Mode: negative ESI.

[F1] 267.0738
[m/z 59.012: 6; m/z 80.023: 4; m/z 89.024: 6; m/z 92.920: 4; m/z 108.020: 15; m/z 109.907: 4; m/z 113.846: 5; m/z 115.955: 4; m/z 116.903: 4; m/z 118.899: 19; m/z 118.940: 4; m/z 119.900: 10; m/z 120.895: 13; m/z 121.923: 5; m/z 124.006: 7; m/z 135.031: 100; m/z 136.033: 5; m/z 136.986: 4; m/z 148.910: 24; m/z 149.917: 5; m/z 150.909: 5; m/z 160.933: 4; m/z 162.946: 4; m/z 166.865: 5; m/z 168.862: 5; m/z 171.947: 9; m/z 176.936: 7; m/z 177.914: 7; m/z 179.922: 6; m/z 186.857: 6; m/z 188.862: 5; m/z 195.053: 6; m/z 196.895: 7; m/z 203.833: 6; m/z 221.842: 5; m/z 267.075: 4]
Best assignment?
Ion formula C10H11N4O5-; adduct and structure open. Eluted at 53 s. CE 15.
Fragment ions: 89.024 C3H5O3-; 108.020 C4H2N3O-; 135.031 C5H3N4O-; 195.053 C7H7N4O3-; 267.075 C10H11N4O5- precursor

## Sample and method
MS platform: Waters SYNAPT G2-S
